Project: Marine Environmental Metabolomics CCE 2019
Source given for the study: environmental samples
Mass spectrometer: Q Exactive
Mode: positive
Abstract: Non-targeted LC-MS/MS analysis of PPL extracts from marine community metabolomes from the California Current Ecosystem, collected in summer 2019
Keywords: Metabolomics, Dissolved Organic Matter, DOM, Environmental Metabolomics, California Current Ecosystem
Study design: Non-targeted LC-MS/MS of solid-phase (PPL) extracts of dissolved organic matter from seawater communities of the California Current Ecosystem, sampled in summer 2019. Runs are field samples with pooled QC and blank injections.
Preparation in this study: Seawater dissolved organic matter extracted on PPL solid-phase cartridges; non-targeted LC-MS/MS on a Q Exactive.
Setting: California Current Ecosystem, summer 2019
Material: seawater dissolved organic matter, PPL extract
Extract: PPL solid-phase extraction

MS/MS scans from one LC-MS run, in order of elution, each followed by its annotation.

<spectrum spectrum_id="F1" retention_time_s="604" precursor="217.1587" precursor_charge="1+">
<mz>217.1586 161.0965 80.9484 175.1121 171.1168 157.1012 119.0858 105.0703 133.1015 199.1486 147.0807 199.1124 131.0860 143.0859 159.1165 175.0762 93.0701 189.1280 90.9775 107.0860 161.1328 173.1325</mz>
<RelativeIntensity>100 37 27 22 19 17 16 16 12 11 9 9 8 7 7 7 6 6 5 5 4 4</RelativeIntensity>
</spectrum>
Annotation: The ion is C15H21O+.
Peak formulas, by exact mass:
  93.0701 = C7H9+ loss of C8H12O
  105.0703 = C8H9+ loss of C7H12O
  107.0860 = C8H11+ loss of C7H10O
  119.0858 = C9H11+ loss of C6H10O
  131.0860 = C10H11+ loss of C5H10O
  133.1015 = C10H13+ loss of C5H8O
  143.0859 = C11H11+ loss of C4H10O
  147.0807 = C10H11O+ loss of C5H10
  159.1165 = C12H15+ loss of C3H6O
  161.0965 = C11H13O+ loss of C4H8
  161.1328 = C12H17+ loss of C3H4O
  171.1168 = C13H15+ loss of C2H6O
  173.1325 = C13H17+ loss of C2H4O
  175.1121 = C12H15O+ loss of C3H6
  189.1280 = C13H17O+ loss of C2H4
  199.1486 = C15H19+ loss of H2O
  217.1586 = C15H21O+ precursor

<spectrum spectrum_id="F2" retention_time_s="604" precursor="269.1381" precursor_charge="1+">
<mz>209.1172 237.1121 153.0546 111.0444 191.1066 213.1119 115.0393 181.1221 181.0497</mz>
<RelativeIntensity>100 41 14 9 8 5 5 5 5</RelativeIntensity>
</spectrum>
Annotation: C14H21O5+; most likely C14H20O5 as [M+H]+. No structure assigned.
Structure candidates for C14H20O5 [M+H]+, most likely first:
  methyl 5-(4,4-dimethyl-2,6-dioxocyclohexyl)-5-oxopentanoate, COC(=O)CCCC(=O)C1C(=O)CC(C)(C)CC1=O 18%
  COC(=O)CC1CCOC(=O)C12CC(C)(C)CC2=O 12%
  COC(=O)CCC(O)=C1C(=O)CC(C)(C)C(C)C1=O (in silico) 4%
  other 66%
Peak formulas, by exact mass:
  111.0444 = C6H7O2+ loss of C8H14O3
  115.0393 = C5H7O3+ loss of C9H14O2
  153.0546 = C8H9O3+ loss of C6H12O2
  181.0497 = C9H9O4+ loss of C5H12O
  181.1221 = C11H17O2+ loss of C3H4O3
  191.1066 = C12H15O2+ loss of C2H6O3
  209.1172 = C12H17O3+ loss of C2H4O2
  213.1119 = C11H17O4+ loss of C3H4O
  237.1121 = C13H17O4+ loss of CH4O

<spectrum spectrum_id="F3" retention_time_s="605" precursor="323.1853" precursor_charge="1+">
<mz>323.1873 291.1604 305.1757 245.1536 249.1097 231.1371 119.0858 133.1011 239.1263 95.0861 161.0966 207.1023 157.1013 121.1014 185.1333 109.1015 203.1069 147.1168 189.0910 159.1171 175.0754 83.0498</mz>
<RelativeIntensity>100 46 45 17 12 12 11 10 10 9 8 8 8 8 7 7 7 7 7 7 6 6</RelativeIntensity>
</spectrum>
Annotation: C18H27O5+; most likely C18H26O5 as [M+H]+. No structure assigned.
Peak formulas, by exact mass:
  83.0498 = C5H7O+
  95.0861 = C7H11+
  109.1015 = C8H13+
  119.0858 = C9H11+
  121.1014 = C9H13+
  133.1011 = C10H13+ loss of C8H14O5
  147.1168 = C11H15+ loss of C7H12O5
  159.1171 = C12H15+ loss of C6H12O5
  161.0966 = C11H13O+ loss of C7H14O4
  175.0754 = C11H11O2+ loss of C7H16O3
  185.1333 = C14H17+ loss of C4H10O5
  189.0910 = C12H13O2+ loss of C6H14O3
  203.1069 = C13H15O2+ loss of C5H12O3
  207.1023 = C12H15O3+ loss of C6H12O2
  245.1536 = C16H21O2+ loss of C2H6O3
  291.1604 = C17H23O4+ loss of CH4O
  305.1757 = C18H25O4+ loss of H2O
  323.1873 = C18H27O5+ precursor

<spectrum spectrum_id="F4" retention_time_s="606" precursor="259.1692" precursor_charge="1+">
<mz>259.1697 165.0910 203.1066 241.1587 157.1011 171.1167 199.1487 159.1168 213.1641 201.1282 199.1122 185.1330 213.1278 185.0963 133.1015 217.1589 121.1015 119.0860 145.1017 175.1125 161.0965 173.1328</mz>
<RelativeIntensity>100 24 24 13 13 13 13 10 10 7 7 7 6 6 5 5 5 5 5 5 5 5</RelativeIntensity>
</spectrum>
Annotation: The ion is C17H23O2+.
Peak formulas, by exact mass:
  119.0860 = C9H11+ loss of C8H12O2
  121.1015 = C9H13+ loss of C8H10O2
  133.1015 = C10H13+ loss of C7H10O2
  145.1017 = C11H13+ loss of C6H10O2
  159.1168 = C12H15+ loss of C5H8O2
  161.0965 = C11H13O+ loss of C6H10O
  165.0910 = C10H13O2+ loss of C7H10
  171.1167 = C13H15+ loss of C4H8O2
  173.1328 = C13H17+ loss of C4H6O2
  175.1125 = C12H15O+ loss of C5H8O
  185.0963 = C13H13O+ loss of C4H10O
  185.1330 = C14H17+ loss of C3H6O2
  199.1122 = C14H15O+ loss of C3H8O
  199.1487 = C15H19+ loss of C2H4O2
  201.1282 = C14H17O+ loss of C3H6O
  203.1066 = C13H15O2+ loss of C4H8
  213.1278 = C15H17O+ loss of C2H6O
  213.1641 = C16H21+ loss of CH2O2
  217.1589 = C15H21O+ loss of C2H2O
  241.1587 = C17H21O+ loss of H2O
  259.1697 = C17H23O2+ precursor

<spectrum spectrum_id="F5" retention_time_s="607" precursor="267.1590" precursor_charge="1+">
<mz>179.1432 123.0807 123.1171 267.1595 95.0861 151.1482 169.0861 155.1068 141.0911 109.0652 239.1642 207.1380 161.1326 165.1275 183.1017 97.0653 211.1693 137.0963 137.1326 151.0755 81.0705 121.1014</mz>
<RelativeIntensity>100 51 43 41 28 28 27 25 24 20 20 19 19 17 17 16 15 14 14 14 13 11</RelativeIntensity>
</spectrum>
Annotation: The ion is C15H23O4+.
Peak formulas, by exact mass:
  81.0705 = C6H9+ loss of C9H14O4
  95.0861 = C7H11+ loss of C8H12O4
  97.0653 = C6H9O+ loss of C9H14O3
  109.0652 = C7H9O+ loss of C8H14O3
  121.1014 = C9H13+ loss of C6H10O4
  123.0807 = C8H11O+ loss of C7H12O3
  123.1171 = C9H15+ loss of C6H8O4
  137.0963 = C9H13O+ loss of C6H10O3
  137.1326 = C10H17+ loss of C5H6O4
  141.0911 = C8H13O2+ loss of C7H10O2
  151.0755 = C9H11O2+ loss of C6H12O2
  151.1482 = C11H19+ loss of C4H4O4
  155.1068 = C9H15O2+ loss of C6H8O2
  161.1326 = C12H17+ loss of C3H6O4
  165.1275 = C11H17O+ loss of C4H6O3
  169.0861 = C9H13O3+ loss of C6H10O
  179.1432 = C12H19O+ loss of C3H4O3
  183.1017 = C10H15O3+ loss of C5H8O
  207.1380 = C13H19O2+ loss of C2H4O2
  211.1693 = C13H23O2+ loss of C2O2
  239.1642 = C14H23O3+ loss of CO
  267.1595 = C15H23O4+ precursor

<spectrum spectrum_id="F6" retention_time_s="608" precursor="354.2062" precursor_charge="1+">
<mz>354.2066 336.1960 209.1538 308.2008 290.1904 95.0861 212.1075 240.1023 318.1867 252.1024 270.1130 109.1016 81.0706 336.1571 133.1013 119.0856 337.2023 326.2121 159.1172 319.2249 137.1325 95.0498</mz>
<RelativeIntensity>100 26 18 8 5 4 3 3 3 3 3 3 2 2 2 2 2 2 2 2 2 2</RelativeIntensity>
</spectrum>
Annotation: The ion is C22H28NO3+.
Peak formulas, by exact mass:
  81.0706 = C6H9+
  95.0498 = C6H7O+
  95.0861 = C7H11+
  109.1016 = C8H13+
  119.0856 = C9H11+
  133.1013 = C10H13+
  137.1325 = C10H17+
  159.1172 = C12H15+ loss of C10H13NO3
  209.1538 = C13H21O2+ loss of C9H7NO
  212.1075 = C14H14NO+ loss of C8H14O2
  240.1023 = C15H14NO2+ loss of C7H14O
  252.1024 = C16H14NO2+ loss of C6H14O
  270.1130 = C16H16NO3+ loss of C6H12
  290.1904 = C21H24N+ loss of CH2O2 + H2O
  318.1867 = C22H24NO+ loss of 2 H2O
  326.2121 = C21H28NO2+ loss of CO
  336.1960 = C22H26NO2+ loss of H2O
  354.2066 = C22H28NO3+ precursor

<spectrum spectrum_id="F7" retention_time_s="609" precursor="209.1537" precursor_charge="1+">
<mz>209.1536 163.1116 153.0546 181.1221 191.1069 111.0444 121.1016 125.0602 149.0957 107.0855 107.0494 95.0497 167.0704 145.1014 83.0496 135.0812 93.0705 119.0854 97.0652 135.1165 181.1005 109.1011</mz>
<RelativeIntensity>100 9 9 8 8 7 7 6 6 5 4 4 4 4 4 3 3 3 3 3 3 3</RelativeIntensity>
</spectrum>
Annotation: The ion is C13H21O2+.
Peak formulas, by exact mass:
  83.0496 = C5H7O+ loss of C8H14O
  93.0705 = C7H9+ loss of C6H12O2
  95.0497 = C6H7O+ loss of C7H14O
  97.0652 = C6H9O+ loss of C7H12O
  107.0494 = C7H7O+ loss of C6H14O
  107.0855 = C8H11+ loss of C5H10O2
  109.1011 = C8H13+ loss of C5H8O2
  111.0444 = C6H7O2+ loss of C7H14
  119.0854 = C9H11+ loss of C4H10O2
  121.1016 = C9H13+ loss of C4H8O2
  125.0602 = C7H9O2+ loss of C6H12
  135.0812 = C9H11O+ loss of C4H10O
  135.1165 = C10H15+ loss of C3H6O2
  145.1014 = C11H13+ loss of C2H8O2
  149.0957 = C10H13O+ loss of C3H8O
  163.1116 = C11H15O+ loss of C2H6O
  181.1221 = C11H17O2+ loss of C2H4
  209.1536 = C13H21O2+ precursor

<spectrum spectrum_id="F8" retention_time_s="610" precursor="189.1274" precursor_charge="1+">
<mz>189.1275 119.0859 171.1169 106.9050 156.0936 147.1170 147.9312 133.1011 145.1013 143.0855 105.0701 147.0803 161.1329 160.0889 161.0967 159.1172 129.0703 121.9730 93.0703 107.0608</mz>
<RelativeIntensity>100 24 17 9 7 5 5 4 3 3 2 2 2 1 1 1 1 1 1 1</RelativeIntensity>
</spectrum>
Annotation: C13H17O+; most likely C13H16O as [M+H]+. No structure assigned.
Peak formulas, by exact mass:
  93.0703 = C7H9+ loss of C6H8O
  105.0701 = C8H9+ loss of C5H8O
  119.0859 = C9H11+ loss of C4H6O
  129.0703 = C10H9+ loss of C3H8O
  133.1011 = C10H13+ loss of C3H4O
  143.0855 = C11H11+ loss of C2H6O
  145.1013 = C11H13+ loss of C2H4O
  147.0803 = C10H11O+ loss of C3H6
  147.1170 = C11H15+ loss of C2H2O
  156.0936 = C12H12+•
  159.1172 = C12H15+ loss of CH2O
  161.0967 = C11H13O+ loss of C2H4
  161.1329 = C12H17+ loss of CO
  171.1169 = C13H15+ loss of H2O
  189.1275 = C13H17O+ precursor

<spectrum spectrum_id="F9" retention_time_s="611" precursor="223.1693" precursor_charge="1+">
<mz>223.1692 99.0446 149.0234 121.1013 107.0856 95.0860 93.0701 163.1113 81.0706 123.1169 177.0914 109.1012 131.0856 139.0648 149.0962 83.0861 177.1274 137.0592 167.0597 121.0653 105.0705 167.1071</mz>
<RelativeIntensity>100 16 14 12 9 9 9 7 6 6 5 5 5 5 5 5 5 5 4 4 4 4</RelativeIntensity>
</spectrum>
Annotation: The ion is C14H23O2+.
Structure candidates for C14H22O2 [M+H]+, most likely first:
  Rishitin, C=C(C)C1CCC2=C(C1)C(C)C(O)C(O)C2 9%
  C=C(C)C1CCC2(C)CCC(=O)CC2(O)C1 5%
  C=C1CCCC(C)(C)C1C(=O)C(C)C(C)=O 5%
  other 81%
Peak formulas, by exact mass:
  81.0706 = C6H9+ loss of C8H14O2
  83.0861 = C6H11+ loss of C8H12O2
  93.0701 = C7H9+ loss of C7H14O2
  95.0860 = C7H11+ loss of C7H12O2
  99.0446 = C5H7O2+ loss of C9H16
  105.0705 = C8H9+ loss of C6H14O2
  107.0856 = C8H11+ loss of C6H12O2
  109.1012 = C8H13+ loss of C6H10O2
  121.0653 = C8H9O+ loss of C6H14O
  121.1013 = C9H13+ loss of C5H10O2
  123.1169 = C9H15+ loss of C5H8O2
  137.0592 = C8H9O2+ loss of C6H14
  149.0962 = C10H13O+ loss of C4H10O
  167.1071 = C10H15O2+ loss of C4H8
  177.1274 = C12H17O+ loss of C2H6O
  223.1692 = C14H23O2+ precursor

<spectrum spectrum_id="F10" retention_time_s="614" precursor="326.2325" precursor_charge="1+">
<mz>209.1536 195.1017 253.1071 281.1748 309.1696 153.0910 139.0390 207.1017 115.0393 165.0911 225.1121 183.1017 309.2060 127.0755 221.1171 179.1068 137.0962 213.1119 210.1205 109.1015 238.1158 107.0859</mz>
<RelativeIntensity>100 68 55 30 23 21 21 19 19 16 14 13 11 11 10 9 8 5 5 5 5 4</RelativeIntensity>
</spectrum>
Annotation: The ion is C18H32NO4+.
Peak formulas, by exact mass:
  107.0859 = C8H11+
  109.1015 = C8H13+
  115.0393 = C5H7O3+
  127.0755 = C7H11O2+ loss of C11H21NO2
  137.0962 = C9H13O+ loss of C9H19NO3
  139.0390 = C7H7O3+ loss of C11H25NO
  153.0910 = C9H13O2+ loss of C9H19NO2
  165.0911 = C10H13O2+ loss of C8H19NO2
  179.1068 = C11H15O2+ loss of C7H17NO2
  183.1017 = C10H15O3+ loss of C8H17NO
  195.1017 = C11H15O3+ loss of C7H17NO
  209.1536 = C13H21O2+ loss of C5H11NO2
  213.1119 = C11H17O4+ loss of C7H15N
  225.1121 = C12H17O4+ loss of C6H15N
  281.1748 = C16H25O4+ loss of C2H7N

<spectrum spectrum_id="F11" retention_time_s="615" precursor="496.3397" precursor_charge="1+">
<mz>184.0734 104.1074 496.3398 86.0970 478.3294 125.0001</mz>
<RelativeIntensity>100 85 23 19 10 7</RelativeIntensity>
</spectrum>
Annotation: [M+H]+ of LPC 16:0, C24H50NO7P (rule-based lipid annotation).
Peak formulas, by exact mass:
  86.0970 = C5H12N+
  104.1074 = C5H14NO+
  125.0001 = C2H6O4P+
  184.0734 = C5H15NO4P+
  496.3398 = C24H51NO7P+ precursor

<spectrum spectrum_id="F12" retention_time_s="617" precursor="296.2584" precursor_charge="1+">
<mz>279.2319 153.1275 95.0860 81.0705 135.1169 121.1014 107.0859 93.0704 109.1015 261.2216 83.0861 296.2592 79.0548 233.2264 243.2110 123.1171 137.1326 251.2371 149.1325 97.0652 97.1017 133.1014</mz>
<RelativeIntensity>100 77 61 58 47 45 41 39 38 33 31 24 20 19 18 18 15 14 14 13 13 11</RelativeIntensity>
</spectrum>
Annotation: The ion is C18H34NO2+.
Peak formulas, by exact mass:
  79.0548 = C6H7+
  81.0705 = C6H9+
  83.0861 = C6H11+
  93.0704 = C7H9+
  95.0860 = C7H11+
  97.0652 = C6H9O+ loss of C12H25NO
  97.1017 = C7H13+ loss of C11H21NO2
  107.0859 = C8H11+ loss of C10H23NO2
  109.1015 = C8H13+ loss of C10H21NO2
  121.1014 = C9H13+ loss of C9H21NO2
  123.1171 = C9H15+ loss of C9H19NO2
  133.1014 = C10H13+ loss of C8H21NO2
  135.1169 = C10H15+ loss of C8H19NO2
  137.1326 = C10H17+ loss of C8H17NO2
  149.1325 = C11H17+ loss of C7H17NO2
  153.1275 = C10H17O+ loss of C8H17NO
  233.2264 = C17H29+ loss of CH5NO2
  243.2110 = C18H27+ loss of 2 H2O + NH3
  251.2371 = C17H31O+ loss of CH3NO
  261.2216 = C18H29O+ loss of H2O + NH3
  279.2319 = C18H31O2+ loss of NH3
  296.2592 = C18H34NO2+ precursor

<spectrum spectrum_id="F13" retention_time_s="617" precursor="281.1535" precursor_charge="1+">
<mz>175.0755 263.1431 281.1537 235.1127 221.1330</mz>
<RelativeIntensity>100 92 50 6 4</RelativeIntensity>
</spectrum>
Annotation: C19H21O2+; most likely C19H20O2 as [M+H]+. No structure assigned.
Peak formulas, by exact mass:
  175.0755 = C11H11O2+ loss of C8H10
  221.1330 = C17H17+ loss of C2H4O2
  235.1127 = C17H15O+ loss of C2H6O
  263.1431 = C19H19O+ loss of H2O
  281.1537 = C19H21O2+ precursor

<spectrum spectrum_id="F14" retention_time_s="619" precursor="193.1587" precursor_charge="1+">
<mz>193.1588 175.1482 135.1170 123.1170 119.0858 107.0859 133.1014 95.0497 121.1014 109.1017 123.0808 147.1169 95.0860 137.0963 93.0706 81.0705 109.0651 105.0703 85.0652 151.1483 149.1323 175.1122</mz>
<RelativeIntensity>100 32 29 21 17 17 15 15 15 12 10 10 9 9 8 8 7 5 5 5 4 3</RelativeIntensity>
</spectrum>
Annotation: C13H21O+; most likely C13H20O as [M+H]+. No structure assigned.
Structure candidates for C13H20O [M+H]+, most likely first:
  Ionone, CC(=O)C=CC1C(C)=CCCC1(C)C 39%
  pseudoionone, CC(=O)C=CC=C(C)CCC=C(C)C 20%
  trideca-3,5,7-trien-2-one, CCCCCC=CC=CC=CC(C)=O 5%
  11-methyldodeca-3,5,7-trien-2-one, CC(=O)C=CC=CC=CCCC(C)C 5%
  other 31%
Peak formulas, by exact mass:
  81.0705 = C6H9+ loss of C7H12O
  85.0652 = C5H9O+ loss of C8H12
  93.0706 = C7H9+ loss of C6H12O
  95.0497 = C6H7O+ loss of C7H14
  95.0860 = C7H11+ loss of C6H10O
  105.0703 = C8H9+ loss of C5H12O
  107.0859 = C8H11+ loss of C5H10O
  109.0651 = C7H9O+ loss of C6H12
  109.1017 = C8H13+ loss of C5H8O
  119.0858 = C9H11+ loss of C4H10O
  121.1014 = C9H13+ loss of C4H8O
  123.0808 = C8H11O+ loss of C5H10
  123.1170 = C9H15+ loss of C4H6O
  133.1014 = C10H13+ loss of C3H8O
  135.1170 = C10H15+ loss of C3H6O
  137.0963 = C9H13O+ loss of C4H8
  147.1169 = C11H15+ loss of C2H6O
  149.1323 = C11H17+ loss of C2H4O
  151.1483 = C11H19+ loss of C2H2O
  175.1482 = C13H19+ loss of H2O
  193.1588 = C13H21O+ precursor

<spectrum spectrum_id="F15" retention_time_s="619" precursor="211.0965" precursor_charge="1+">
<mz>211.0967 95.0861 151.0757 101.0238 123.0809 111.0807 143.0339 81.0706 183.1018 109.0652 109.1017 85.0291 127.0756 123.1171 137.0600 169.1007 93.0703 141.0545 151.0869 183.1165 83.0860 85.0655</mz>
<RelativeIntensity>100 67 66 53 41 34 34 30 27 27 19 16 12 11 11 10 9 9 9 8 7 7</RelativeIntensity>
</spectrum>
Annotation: The ion is C11H15O4+.
Peak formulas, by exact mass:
  81.0706 = C6H9+ loss of C5H6O4
  83.0860 = C6H11+ loss of C5H4O4
  85.0291 = C4H5O2+ loss of C7H10O2
  85.0655 = C5H9O+ loss of C6H6O3
  93.0703 = C7H9+ loss of C4H6O4
  95.0861 = C7H11+ loss of C4H4O4
  101.0238 = C4H5O3+ loss of C7H10O
  109.0652 = C7H9O+ loss of C4H6O3
  109.1017 = C8H13+ loss of C3H2O4
  111.0807 = C7H11O+ loss of C4H4O3
  123.0809 = C8H11O+ loss of C3H4O3
  123.1171 = C9H15+ loss of C2O4
  127.0756 = C7H11O2+ loss of C4H4O2
  137.0600 = C8H9O2+ loss of C3H6O2
  141.0545 = C7H9O3+ loss of C4H6O
  143.0339 = C6H7O4+ loss of C5H8
  151.0757 = C9H11O2+ loss of C2H4O2
  183.1018 = C10H15O3+ loss of CO
  211.0967 = C11H15O4+ precursor

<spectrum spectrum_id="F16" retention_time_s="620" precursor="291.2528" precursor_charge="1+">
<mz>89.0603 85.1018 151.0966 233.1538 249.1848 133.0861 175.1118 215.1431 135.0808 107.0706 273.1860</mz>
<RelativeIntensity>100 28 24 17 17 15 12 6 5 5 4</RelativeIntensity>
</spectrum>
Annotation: C16H35O4+; most likely C16H34O4 as [M+H]+. No structure assigned. Likely class: Organooxygen compounds.
Structure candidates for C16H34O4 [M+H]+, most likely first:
  2-[2-(2-decoxyethoxy)ethoxy]ethanol, CCCCCCCCCCOCCOCCOCCO 30%
  2-[2-[2-(8-methylnonoxy)ethoxy]ethoxy]ethanol, CC(C)CCCCCCCOCCOCCOCCO 16%
  2-[2-[2-(7-methylnonoxy)ethoxy]ethoxy]ethanol, CCC(C)CCCCCCOCCOCCOCCO 6%
  2-[2-[2-(3-methylnonoxy)ethoxy]ethoxy]ethanol, CCCCCCC(C)CCOCCOCCOCCO 6%
  other 42%
Peak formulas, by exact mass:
  85.1018 = C6H13+
  107.0706 = C4H11O3+ loss of C12H24O
  151.0966 = C6H15O4+ loss of C10H20

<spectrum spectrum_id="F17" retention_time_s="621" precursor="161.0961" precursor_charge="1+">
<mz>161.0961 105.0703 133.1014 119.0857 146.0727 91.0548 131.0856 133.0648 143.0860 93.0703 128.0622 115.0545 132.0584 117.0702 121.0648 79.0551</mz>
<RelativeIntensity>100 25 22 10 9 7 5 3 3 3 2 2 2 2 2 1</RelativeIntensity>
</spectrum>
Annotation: The ion is C11H13O+.
Peak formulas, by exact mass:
  79.0551 = C6H7+ loss of C5H6O
  91.0548 = C7H7+ loss of C4H6O
  93.0703 = C7H9+ loss of C4H4O
  105.0703 = C8H9+ loss of C3H4O
  115.0545 = C9H7+ loss of C2H6O
  117.0702 = C9H9+ loss of C2H4O
  119.0857 = C9H11+ loss of C2H2O
  121.0648 = C8H9O+ loss of C3H4
  131.0856 = C10H11+ loss of CH2O
  133.0648 = C9H9O+ loss of C2H4
  133.1014 = C10H13+ loss of CO
  143.0860 = C11H11+ loss of H2O
  146.0727 = C10H10O+•
  161.0961 = C11H13O+ precursor

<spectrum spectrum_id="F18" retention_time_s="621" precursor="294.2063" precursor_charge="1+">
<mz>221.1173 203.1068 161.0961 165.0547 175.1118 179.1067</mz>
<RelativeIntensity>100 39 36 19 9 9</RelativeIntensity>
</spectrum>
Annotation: The ion is C17H28NO3+. Likely class: Benzene and substituted derivatives.
Peak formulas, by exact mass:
  161.0961 = C11H13O+ loss of C6H15NO2
  165.0547 = C9H9O3+ loss of C8H19N
  175.1118 = C12H15O+ loss of C5H13NO2
  179.1067 = C11H15O2+ loss of C6H13NO
  221.1173 = C13H17O3+ loss of C4H11N

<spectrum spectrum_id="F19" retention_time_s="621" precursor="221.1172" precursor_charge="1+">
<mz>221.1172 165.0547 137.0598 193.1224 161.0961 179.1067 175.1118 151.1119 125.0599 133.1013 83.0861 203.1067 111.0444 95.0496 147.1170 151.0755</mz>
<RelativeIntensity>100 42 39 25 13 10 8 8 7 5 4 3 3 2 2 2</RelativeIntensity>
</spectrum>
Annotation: The ion is C13H17O3+.
Peak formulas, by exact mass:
  83.0861 = C6H11+ loss of C7H6O3
  95.0496 = C6H7O+ loss of C7H10O2
  111.0444 = C6H7O2+ loss of C7H10O
  125.0599 = C7H9O2+ loss of C6H8O
  133.1013 = C10H13+ loss of C3H4O3
  137.0598 = C8H9O2+ loss of C5H8O
  147.1170 = C11H15+ loss of C2H2O3
  151.0755 = C9H11O2+ loss of C4H6O
  151.1119 = C10H15O+ loss of C3H2O2
  161.0961 = C11H13O+ loss of C2H4O2
  165.0547 = C9H9O3+ loss of C4H8
  175.1118 = C12H15O+ loss of CH2O2
  179.1067 = C11H15O2+ loss of C2H2O
  193.1224 = C12H17O2+ loss of CO
  203.1067 = C13H15O2+ loss of H2O
  221.1172 = C13H17O3+ precursor

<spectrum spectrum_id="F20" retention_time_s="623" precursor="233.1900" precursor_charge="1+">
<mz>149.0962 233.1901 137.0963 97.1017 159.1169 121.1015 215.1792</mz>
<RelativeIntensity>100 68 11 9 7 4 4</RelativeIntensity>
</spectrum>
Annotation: The ion is C16H25O+.
Peak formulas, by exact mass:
  97.1017 = C7H13+ loss of C9H12O
  121.1015 = C9H13+ loss of C7H12O
  137.0963 = C9H13O+ loss of C7H12
  149.0962 = C10H13O+ loss of C6H12
  159.1169 = C12H15+ loss of C4H10O
  215.1792 = C16H23+ loss of H2O
  233.1901 = C16H25O+ precursor

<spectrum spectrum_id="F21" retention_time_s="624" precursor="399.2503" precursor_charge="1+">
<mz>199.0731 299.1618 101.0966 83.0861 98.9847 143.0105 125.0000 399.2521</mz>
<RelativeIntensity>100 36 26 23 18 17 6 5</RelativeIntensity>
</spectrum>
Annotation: Tri(butoxyethyl)phosphate, CCCCOCCOP(=O)(OCCOCCCC)OCCOCCCC; C18H39O7P, [M+H]+. No standard was run. Likely class: Organic phosphoric acids and derivatives.
Structure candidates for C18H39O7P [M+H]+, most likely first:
  Tri(butoxyethyl)phosphate, CCCCOCCOP(=O)(OCCOCCCC)OCCOCCCC 90%
  other 10%
Peak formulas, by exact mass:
  83.0861 = C6H11+
  98.9847 = H4O4P+
  101.0966 = C6H13O+ (*CCOCCCC)
  125.0000 = C2H6O4P+
  143.0105 = C2H8O5P+
  199.0731 = C6H16O5P+
  399.2521 = C18H40O7P+ precursor

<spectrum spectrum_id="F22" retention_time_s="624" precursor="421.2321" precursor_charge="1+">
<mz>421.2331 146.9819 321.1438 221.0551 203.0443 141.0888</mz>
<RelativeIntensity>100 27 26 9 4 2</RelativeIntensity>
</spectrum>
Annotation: C18H39NaO7P+; most likely C18H39O7P as [M+Na]+. No structure assigned. Likely class: Organic phosphoric acids and derivatives.
Structure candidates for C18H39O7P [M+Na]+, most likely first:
  Tri(butoxyethyl)phosphate, CCCCOCCOP(=O)(OCCOCCCC)OCCOCCCC 17%
  other 83%
Peak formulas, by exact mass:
  141.0888 = C6H14NaO2+
  146.9819 = C2H5NaO4P+
  203.0443 = C6H13NaO4P+
  221.0551 = C6H15NaO5P+
  421.2331 = C18H39NaO7P+ precursor

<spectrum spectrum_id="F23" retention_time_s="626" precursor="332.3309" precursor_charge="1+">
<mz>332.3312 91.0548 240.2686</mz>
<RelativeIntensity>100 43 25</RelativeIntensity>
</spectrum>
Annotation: [M]+ of C23H42N: Benzyl-dimethyl-tetradecylammonium, CCCCCCCCCCCCCC[N+](C)(C)Cc1ccccc1, or an isomer much like it. Likely class: Benzene and substituted derivatives.
Structure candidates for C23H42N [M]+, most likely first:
  Benzyl-dimethyl-tetradecylammonium, CCCCCCCCCCCCCC[N+](C)(C)Cc1ccccc1 96%
  other 4%
Peak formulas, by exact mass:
  91.0548 = C7H7+
  240.2686 = C16H34N+ loss of C7H8
  332.3312 = C23H42N+ precursor

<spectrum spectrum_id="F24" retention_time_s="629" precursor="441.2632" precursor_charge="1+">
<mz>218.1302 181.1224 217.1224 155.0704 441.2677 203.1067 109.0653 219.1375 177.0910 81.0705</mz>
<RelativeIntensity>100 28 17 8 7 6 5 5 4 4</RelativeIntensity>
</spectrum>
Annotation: The ion is C27H37O5+.
Peak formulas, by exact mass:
  81.0705 = C6H9+
  109.0653 = C7H9O+
  155.0704 = C8H11O3+
  177.0910 = C11H13O2+
  181.1224 = C11H17O2+
  203.1067 = C13H15O2+
  217.1224 = C14H17O2+
  218.1302 = C14H18O2+•
  441.2677 = C27H37O5+ precursor

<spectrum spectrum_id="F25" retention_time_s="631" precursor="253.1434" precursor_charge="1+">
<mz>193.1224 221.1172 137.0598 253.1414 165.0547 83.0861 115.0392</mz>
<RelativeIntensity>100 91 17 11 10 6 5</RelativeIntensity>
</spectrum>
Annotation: C14H21O4+; most likely C14H20O4 as [M+H]+. No structure assigned.
Structure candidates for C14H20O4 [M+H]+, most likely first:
  COC(=O)CCC(=O)C1=C(C)C(=O)CCC1(C)C (in silico) 9%
  COC(=O)C1(C)CC2C(=O)CC1(C)C(=O)C2(C)C 7%
  other 84%
Peak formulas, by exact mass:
  83.0861 = C6H11+ loss of C8H10O4
  115.0392 = C5H7O3+ loss of C9H14O
  137.0598 = C8H9O2+ loss of C6H12O2
  165.0547 = C9H9O3+ loss of C5H12O
  193.1224 = C12H17O2+ loss of C2H4O2
  221.1172 = C13H17O3+ loss of CH4O
  253.1414 = C14H21O4+ precursor
